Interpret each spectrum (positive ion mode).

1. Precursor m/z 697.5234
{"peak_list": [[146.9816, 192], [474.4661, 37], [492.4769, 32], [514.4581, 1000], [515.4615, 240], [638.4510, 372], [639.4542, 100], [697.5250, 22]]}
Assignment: [M+Na]+ of SM 32:1;O2, C37H75N2O6P. (p = 0.96). Observed at 16.0 min.
Peak assignments: 146.9816 C2H5NaO4P+; 514.4581 C32H61NNaO2+; 638.4510 C34H66NNaO6P+ loss of C3H9N; 697.5250 C37H75N2NaO6P+ precursor

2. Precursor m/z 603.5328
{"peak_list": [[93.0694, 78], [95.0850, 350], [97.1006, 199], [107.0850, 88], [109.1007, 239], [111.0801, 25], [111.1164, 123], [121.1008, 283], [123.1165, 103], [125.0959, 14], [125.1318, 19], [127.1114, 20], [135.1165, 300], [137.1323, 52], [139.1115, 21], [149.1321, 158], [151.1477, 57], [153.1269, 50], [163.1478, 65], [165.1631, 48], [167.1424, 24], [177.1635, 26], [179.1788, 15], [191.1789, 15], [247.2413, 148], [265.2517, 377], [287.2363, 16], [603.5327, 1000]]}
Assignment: C39H71O4+; most likely C39H72O5 as [M+H-H2O]+. No structure assigned. Likely class: Glycerolipids. (p = 0.96). Observed at 17.0 min.
Peak assignments: 93.0694 C7H9+; 95.0850 C7H11+; 97.1006 C7H13+; 107.0850 C8H11+; 109.1007 C8H13+; 111.0801 C7H11O+; 111.1164 C8H15+; 121.1008 C9H13+; 123.1165 C9H15+; 125.1318 C9H17+; 127.1114 C8H15O+; 135.1165 C10H15+; 137.1323 C10H17+; 139.1115 C9H15O+; 149.1321 C11H17+; 151.1477 C11H19+; 153.1269 C10H17O+; 163.1478 C12H19+; 165.1631 C12H21+; 167.1424 C11H19O+; 177.1635 C13H21+; 247.2413 C18H31+; 265.2517 C18H33O+; 287.2363 C20H31O+; 603.5327 C39H71O4+ precursor

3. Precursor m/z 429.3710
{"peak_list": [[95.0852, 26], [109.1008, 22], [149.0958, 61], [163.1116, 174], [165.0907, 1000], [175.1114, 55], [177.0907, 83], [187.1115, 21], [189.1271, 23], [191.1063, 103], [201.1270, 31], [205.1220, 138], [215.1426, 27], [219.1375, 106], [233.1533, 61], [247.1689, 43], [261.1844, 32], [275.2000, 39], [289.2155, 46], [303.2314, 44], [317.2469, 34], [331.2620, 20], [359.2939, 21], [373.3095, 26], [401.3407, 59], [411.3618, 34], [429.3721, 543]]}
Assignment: The ion is C29H49O2+. Likely class: Prenol lipids. (p = 0.98). Observed at 16.1 min.
Peak assignments: 149.0958 C10H13O+; 163.1116 C11H15O+; 165.0907 C10H13O2+; 175.1114 C12H15O+; 177.0907 C11H13O2+; 191.1063 C12H15O2+; 205.1220 C13H17O2+; 219.1375 C14H19O2+; 233.1533 C15H21O2+; 247.1689 C16H23O2+; 289.2155 C19H29O2+; 303.2314 C20H31O2+; 401.3407 C27H45O2+ loss of C2H4; 429.3721 C29H49O2+ precursor

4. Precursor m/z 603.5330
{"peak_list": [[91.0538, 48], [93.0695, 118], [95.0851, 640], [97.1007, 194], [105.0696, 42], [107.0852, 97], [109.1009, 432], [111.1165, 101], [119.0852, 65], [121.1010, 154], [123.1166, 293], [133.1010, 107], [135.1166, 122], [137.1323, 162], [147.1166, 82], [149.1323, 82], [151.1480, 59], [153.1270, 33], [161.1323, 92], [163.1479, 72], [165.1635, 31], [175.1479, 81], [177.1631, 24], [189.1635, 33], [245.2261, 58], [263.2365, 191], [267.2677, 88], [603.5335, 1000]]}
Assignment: C39H71O4+; most likely C39H72O5 as [M+H-H2O]+. No structure assigned. (p = 0.92). Observed at 17.2 min.
Peak assignments: 91.0538 C7H7+; 93.0695 C7H9+; 95.0851 C7H11+; 97.1007 C7H13+; 105.0696 C8H9+; 107.0852 C8H11+; 109.1009 C8H13+; 111.1165 C8H15+; 119.0852 C9H11+; 121.1010 C9H13+; 123.1166 C9H15+; 133.1010 C10H13+; 135.1166 C10H15+; 137.1323 C10H17+; 147.1166 C11H15+; 149.1323 C11H17+; 151.1480 C11H19+; 153.1270 C10H17O+; 161.1323 C12H17+; 163.1479 C12H19+; 165.1635 C12H21+; 175.1479 C13H19+; 189.1635 C14H21+; 245.2261 C18H29+; 263.2365 C18H31O+; 267.2677 C18H35O+; 603.5335 C39H71O4+ precursor

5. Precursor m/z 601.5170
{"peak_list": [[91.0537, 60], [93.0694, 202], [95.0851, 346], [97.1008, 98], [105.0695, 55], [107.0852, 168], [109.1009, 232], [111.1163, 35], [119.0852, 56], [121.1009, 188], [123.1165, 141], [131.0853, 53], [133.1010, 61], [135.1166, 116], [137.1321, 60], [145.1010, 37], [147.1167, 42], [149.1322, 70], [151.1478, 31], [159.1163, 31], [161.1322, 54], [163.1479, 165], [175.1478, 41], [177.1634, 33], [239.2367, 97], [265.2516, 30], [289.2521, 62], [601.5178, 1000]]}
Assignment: C39H69O4+; most likely C39H70O5 as [M+H-H2O]+. No structure assigned. Likely class: Glycerolipids. (p = 0.96). Observed at 15.8 min.
Peak assignments: 91.0537 C7H7+; 93.0694 C7H9+; 95.0851 C7H11+; 97.1008 C7H13+; 105.0695 C8H9+; 107.0852 C8H11+; 109.1009 C8H13+; 111.1163 C8H15+; 119.0852 C9H11+; 121.1009 C9H13+; 123.1165 C9H15+; 131.0853 C10H11+; 133.1010 C10H13+; 135.1166 C10H15+; 137.1321 C10H17+; 145.1010 C11H13+; 147.1167 C11H15+; 149.1322 C11H17+; 151.1478 C11H19+; 159.1163 C12H15+; 161.1322 C12H17+; 163.1479 C12H19+; 175.1478 C13H19+; 177.1634 C13H21+; 239.2367 C16H31O+; 265.2516 C18H33O+; 289.2521 C20H33O+; 601.5178 C39H69O4+ precursor

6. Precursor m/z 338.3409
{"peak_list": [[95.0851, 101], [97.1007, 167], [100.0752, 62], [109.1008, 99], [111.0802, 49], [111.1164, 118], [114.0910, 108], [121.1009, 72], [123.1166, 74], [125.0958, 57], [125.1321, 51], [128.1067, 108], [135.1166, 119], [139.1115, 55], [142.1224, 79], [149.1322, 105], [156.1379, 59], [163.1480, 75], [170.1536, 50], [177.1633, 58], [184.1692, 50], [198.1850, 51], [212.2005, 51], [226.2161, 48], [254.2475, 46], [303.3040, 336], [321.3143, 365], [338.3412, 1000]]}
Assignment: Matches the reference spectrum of FA 22:1 amide: C22H43NO, ion [M+H]+. Double-bond position and branching are not determined. Class: fatty acid amide. Observed at 14.1 min.
Peak assignments: 97.1007 C7H13+; 109.1008 C8H13+; 111.1164 C8H15+; 114.0910 C6H12NO+; 121.1009 C9H13+; 123.1166 C9H15+; 125.1321 C9H17+; 128.1067 C7H14NO+; 135.1166 C10H15+; 139.1115 C9H15O+; 142.1224 C8H16NO+; 149.1322 C11H17+; 156.1379 C9H18NO+; 163.1480 C12H19+; 170.1536 C10H20NO+; 177.1633 C13H21+; 184.1692 C11H22NO+; 198.1850 C12H24NO+; 212.2005 C13H26NO+; 226.2161 C14H28NO+; 254.2475 C16H32NO+ loss of C6H12; 303.3040 C22H39+ loss of H2O + NH3; 321.3143 C22H41O+ loss of NH3; 338.3412 C22H44NO+ precursor

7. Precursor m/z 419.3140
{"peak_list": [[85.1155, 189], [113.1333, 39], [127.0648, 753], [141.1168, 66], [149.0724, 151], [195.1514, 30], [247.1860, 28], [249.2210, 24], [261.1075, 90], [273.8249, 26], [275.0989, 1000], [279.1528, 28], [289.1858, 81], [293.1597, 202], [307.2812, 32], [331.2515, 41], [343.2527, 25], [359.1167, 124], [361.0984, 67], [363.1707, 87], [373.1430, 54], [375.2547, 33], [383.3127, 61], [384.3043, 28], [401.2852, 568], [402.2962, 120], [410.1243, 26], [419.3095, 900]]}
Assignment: Not annotated. Observed at 13.9 min.

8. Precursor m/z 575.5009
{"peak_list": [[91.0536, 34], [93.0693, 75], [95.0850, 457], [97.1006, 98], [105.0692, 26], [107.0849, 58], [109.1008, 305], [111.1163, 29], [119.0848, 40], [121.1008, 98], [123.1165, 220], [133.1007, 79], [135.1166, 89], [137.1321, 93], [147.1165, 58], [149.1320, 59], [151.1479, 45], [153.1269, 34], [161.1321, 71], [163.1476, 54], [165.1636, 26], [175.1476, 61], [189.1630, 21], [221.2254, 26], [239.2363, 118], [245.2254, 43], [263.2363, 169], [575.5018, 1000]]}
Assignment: The ion is C37H67O4+. Likely class: Glycerolipids. (p = 0.99). Observed at 15.3 min.
Peak assignments: 91.0536 C7H7+; 93.0693 C7H9+; 95.0850 C7H11+; 97.1006 C7H13+; 105.0692 C8H9+; 107.0849 C8H11+; 109.1008 C8H13+; 111.1163 C8H15+; 119.0848 C9H11+; 121.1008 C9H13+; 123.1165 C9H15+; 133.1007 C10H13+; 135.1166 C10H15+; 137.1321 C10H17+; 147.1165 C11H15+; 149.1320 C11H17+; 151.1479 C11H19+; 153.1269 C10H17O+; 161.1321 C12H17+; 163.1476 C12H19+; 165.1636 C12H21+; 175.1476 C13H19+; 189.1630 C14H21+; 221.2254 C16H29+; 239.2363 C16H31O+; 245.2254 C18H29+; 263.2363 C18H31O+; 575.5018 C37H67O4+ precursor

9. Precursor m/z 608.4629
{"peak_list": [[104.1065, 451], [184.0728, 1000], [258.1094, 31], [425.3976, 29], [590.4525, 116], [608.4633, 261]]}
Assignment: Level 3: LPC 24:0 | C32H66NO7P | [M+H]+. Observed at 16.0 min.
Peak assignments: 104.1065 C5H14NO+; 184.0728 C5H15NO4P+; 590.4525 C32H65NO6P+ loss of H2O; 608.4633 C32H67NO7P+ precursor

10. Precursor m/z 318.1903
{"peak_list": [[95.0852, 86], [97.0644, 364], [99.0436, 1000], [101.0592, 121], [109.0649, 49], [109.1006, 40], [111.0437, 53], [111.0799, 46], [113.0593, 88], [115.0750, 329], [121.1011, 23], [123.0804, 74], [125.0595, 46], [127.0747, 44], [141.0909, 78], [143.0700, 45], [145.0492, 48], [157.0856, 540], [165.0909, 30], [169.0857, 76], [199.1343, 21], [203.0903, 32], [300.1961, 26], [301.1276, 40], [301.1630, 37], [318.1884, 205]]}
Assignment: C15H28NO6+; most likely C15H24O6 as [M+NH4]+. No structure assigned. (p = 0.93). Observed at 15.7 min.
Peak assignments: 95.0852 C7H11+; 97.0644 C6H9O+; 99.0436 C5H7O2+; 101.0592 C5H9O2+; 109.0649 C7H9O+; 111.0437 C6H7O2+; 111.0799 C7H11O+; 113.0593 C6H9O2+; 115.0750 C6H11O2+; 123.0804 C8H11O+; 125.0595 C7H9O2+; 127.0747 C7H11O2+; 141.0909 C8H13O2+; 143.0700 C7H11O3+; 145.0492 C6H9O4+; 157.0856 C8H13O3+; 169.0857 C9H13O3+; 318.1884 C15H28NO6+ precursor

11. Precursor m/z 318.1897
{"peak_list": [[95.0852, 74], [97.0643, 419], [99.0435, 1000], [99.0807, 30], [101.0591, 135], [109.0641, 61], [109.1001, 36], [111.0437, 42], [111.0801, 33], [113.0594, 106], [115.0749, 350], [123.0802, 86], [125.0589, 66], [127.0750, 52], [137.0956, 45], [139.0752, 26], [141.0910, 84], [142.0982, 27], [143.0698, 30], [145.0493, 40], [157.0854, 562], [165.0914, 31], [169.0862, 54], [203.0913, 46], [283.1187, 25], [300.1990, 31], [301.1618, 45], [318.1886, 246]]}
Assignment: The ion is C15H28NO6+. (p = 0.99). Observed at 14.9 min.
Peak assignments: 95.0852 C7H11+; 97.0643 C6H9O+; 99.0435 C5H7O2+; 101.0591 C5H9O2+; 109.0641 C7H9O+; 111.0437 C6H7O2+; 113.0594 C6H9O2+; 115.0749 C6H11O2+; 123.0802 C8H11O+; 125.0589 C7H9O2+; 127.0750 C7H11O2+; 137.0956 C9H13O+; 141.0910 C8H13O2+; 157.0854 C8H13O3+; 169.0862 C9H13O3+; 203.0913 C9H15O5+; 318.1886 C15H28NO6+ precursor

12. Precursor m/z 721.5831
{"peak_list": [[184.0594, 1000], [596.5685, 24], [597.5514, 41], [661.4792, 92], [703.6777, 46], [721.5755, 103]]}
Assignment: Not annotated. Observed at 17.3 min.

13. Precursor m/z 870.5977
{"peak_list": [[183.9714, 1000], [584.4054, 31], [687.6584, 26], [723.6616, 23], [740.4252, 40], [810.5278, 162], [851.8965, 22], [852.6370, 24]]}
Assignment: Not annotated. Observed at 16.5 min.

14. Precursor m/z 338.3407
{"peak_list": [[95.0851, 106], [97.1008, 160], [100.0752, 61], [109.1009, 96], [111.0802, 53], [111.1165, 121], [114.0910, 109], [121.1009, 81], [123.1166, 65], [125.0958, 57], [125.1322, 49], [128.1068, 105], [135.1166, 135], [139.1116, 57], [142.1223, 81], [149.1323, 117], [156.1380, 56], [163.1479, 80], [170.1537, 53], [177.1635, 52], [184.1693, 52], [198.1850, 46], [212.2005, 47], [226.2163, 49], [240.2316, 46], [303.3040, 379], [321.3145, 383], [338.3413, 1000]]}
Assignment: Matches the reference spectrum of FA 22:1 amide: C22H43NO, ion [M+H]+. The chain is known only by its carbons and double bonds. Observed at 14.0 min.
Peak assignments: 97.1008 C7H13+; 109.1009 C8H13+; 111.1165 C8H15+; 114.0910 C6H12NO+; 121.1009 C9H13+; 123.1166 C9H15+; 125.1322 C9H17+; 128.1068 C7H14NO+; 135.1166 C10H15+; 139.1116 C9H15O+; 142.1223 C8H16NO+; 149.1323 C11H17+; 156.1380 C9H18NO+; 163.1479 C12H19+; 170.1537 C10H20NO+; 177.1635 C13H21+; 184.1693 C11H22NO+; 198.1850 C12H24NO+; 212.2005 C13H26NO+; 226.2163 C14H28NO+; 240.2316 C15H30NO+ loss of C7H14; 303.3040 C22H39+ loss of H2O + NH3; 321.3145 C22H41O+ loss of NH3; 338.3413 C22H44NO+ precursor

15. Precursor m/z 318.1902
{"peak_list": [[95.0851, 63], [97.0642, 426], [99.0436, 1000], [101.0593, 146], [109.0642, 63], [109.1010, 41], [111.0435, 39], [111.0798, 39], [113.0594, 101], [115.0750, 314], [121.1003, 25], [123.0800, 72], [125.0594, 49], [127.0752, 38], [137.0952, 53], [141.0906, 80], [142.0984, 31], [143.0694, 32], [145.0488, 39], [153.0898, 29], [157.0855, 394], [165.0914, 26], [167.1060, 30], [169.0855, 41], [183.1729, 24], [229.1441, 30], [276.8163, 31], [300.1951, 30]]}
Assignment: The ion is C15H28NO6+. (p = 0.98). Observed at 14.2 min.
Peak assignments: 95.0851 C7H11+; 97.0642 C6H9O+; 99.0436 C5H7O2+; 101.0593 C5H9O2+; 109.0642 C7H9O+; 109.1010 C8H13+; 113.0594 C6H9O2+; 115.0750 C6H11O2+; 123.0800 C8H11O+; 125.0594 C7H9O2+; 137.0952 C9H13O+; 141.0906 C8H13O2+; 157.0855 C8H13O3+; 169.0855 C9H13O3+

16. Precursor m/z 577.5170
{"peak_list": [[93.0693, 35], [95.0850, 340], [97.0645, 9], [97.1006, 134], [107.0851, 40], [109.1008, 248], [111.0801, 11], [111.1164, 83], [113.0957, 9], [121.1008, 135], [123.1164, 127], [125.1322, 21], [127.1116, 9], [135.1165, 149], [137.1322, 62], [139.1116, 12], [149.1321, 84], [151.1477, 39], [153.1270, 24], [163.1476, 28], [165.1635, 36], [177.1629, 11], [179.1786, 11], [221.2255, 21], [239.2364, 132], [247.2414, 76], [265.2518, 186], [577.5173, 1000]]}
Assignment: The ion is C37H69O4+. (p = 1.00). Observed at 16.6 min.
Peak assignments: 93.0693 C7H9+; 95.0850 C7H11+; 97.1006 C7H13+; 107.0851 C8H11+; 109.1008 C8H13+; 111.1164 C8H15+; 121.1008 C9H13+; 123.1164 C9H15+; 125.1322 C9H17+; 135.1165 C10H15+; 137.1322 C10H17+; 149.1321 C11H17+; 151.1477 C11H19+; 153.1270 C10H17O+; 163.1476 C12H19+; 165.1635 C12H21+; 221.2255 C16H29+; 239.2364 C16H31O+; 247.2414 C18H31+; 265.2518 C18H33O+; 577.5173 C37H69O4+ precursor

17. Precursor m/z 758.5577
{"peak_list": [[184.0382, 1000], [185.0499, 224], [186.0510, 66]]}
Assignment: No annotation. Observed at 17.5 min.

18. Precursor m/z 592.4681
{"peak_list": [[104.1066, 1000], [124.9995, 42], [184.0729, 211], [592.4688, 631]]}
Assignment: [M+H]+ of LPC O-24:1, C32H66NO6P. (p = 0.94). Observed at 14.7 min.
Peak assignments: 104.1066 C5H14NO+; 124.9995 C2H6O4P+; 184.0729 C5H15NO4P+; 592.4688 C32H67NO6P+ precursor

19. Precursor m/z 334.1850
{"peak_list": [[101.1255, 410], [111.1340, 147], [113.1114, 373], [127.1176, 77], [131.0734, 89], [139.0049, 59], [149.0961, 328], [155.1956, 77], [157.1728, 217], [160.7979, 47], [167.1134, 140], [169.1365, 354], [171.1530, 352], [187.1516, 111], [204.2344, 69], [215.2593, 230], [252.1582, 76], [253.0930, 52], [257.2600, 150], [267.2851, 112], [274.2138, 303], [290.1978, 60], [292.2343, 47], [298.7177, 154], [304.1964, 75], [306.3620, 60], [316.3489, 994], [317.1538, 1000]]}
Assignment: Not annotated. Observed at 14.2 min.

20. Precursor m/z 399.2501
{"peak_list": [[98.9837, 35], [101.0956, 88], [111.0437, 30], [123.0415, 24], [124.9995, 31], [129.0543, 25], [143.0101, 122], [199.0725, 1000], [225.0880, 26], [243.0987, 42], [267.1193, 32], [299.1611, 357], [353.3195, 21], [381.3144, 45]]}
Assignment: Tentative: Tri(butoxyethyl)phosphate (C18H39O7P, [M+H]+), CCCCOCCOP(=O)(OCCOCCCC)OCCOCCCC, or a close isomer. (Organic acids and derivatives / Organic phosphoric acids and derivatives). Observed at 14.1 min.
Peak assignments: 98.9837 H4O4P+; 101.0956 C6H13O+; 124.9995 C2H6O4P+; 143.0101 C2H8O5P+; 199.0725 C6H16O5P+; 225.0880 C8H18O5P+; 243.0987 C8H20O6P+; 299.1611 C12H28O6P+

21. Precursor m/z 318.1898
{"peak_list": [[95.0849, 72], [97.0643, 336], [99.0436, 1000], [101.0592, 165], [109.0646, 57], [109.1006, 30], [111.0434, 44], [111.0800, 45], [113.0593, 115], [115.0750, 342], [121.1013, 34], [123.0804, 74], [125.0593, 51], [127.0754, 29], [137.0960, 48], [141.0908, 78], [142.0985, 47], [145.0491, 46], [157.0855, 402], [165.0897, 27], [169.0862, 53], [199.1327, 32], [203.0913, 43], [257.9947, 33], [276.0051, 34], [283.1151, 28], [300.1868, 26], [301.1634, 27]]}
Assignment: The ion is C15H28NO6+. (p = 0.99). Observed at 13.9 min.
Peak assignments: 95.0849 C7H11+; 97.0643 C6H9O+; 99.0436 C5H7O2+; 101.0592 C5H9O2+; 109.0646 C7H9O+; 111.0434 C6H7O2+; 111.0800 C7H11O+; 113.0593 C6H9O2+; 115.0750 C6H11O2+; 123.0804 C8H11O+; 125.0593 C7H9O2+; 137.0960 C9H13O+; 141.0908 C8H13O2+; 145.0491 C6H9O4+; 157.0855 C8H13O3+; 169.0862 C9H13O3+; 203.0913 C9H15O5+

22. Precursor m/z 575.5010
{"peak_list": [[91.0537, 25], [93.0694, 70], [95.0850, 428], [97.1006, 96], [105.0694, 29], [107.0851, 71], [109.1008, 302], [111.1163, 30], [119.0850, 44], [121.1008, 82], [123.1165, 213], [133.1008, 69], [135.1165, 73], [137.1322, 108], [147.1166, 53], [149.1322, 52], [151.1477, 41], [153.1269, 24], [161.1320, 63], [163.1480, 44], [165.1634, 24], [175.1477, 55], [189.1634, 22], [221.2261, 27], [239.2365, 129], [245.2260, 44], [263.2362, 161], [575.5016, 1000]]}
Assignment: The ion is C37H67O4+. Likely class: Glycerolipids. (p = 0.99). Observed at 15.2 min.
Peak assignments: 91.0537 C7H7+; 93.0694 C7H9+; 95.0850 C7H11+; 97.1006 C7H13+; 105.0694 C8H9+; 107.0851 C8H11+; 109.1008 C8H13+; 111.1163 C8H15+; 119.0850 C9H11+; 121.1008 C9H13+; 123.1165 C9H15+; 133.1008 C10H13+; 135.1165 C10H15+; 137.1322 C10H17+; 147.1166 C11H15+; 149.1322 C11H17+; 151.1477 C11H19+; 153.1269 C10H17O+; 161.1320 C12H17+; 163.1480 C12H19+; 165.1634 C12H21+; 175.1477 C13H19+; 189.1634 C14H21+; 221.2261 C16H29+; 239.2365 C16H31O+; 245.2260 C18H29+; 263.2362 C18H31O+; 575.5016 C37H67O4+ precursor

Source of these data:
Sample origin: Homo sapiens
Instrument: LTQ Velos ETD
Run details: material: blood plasma; method: LC-MS/MS lipidomics positive mode; clinical group: reference population, no known metabolic disease
Study: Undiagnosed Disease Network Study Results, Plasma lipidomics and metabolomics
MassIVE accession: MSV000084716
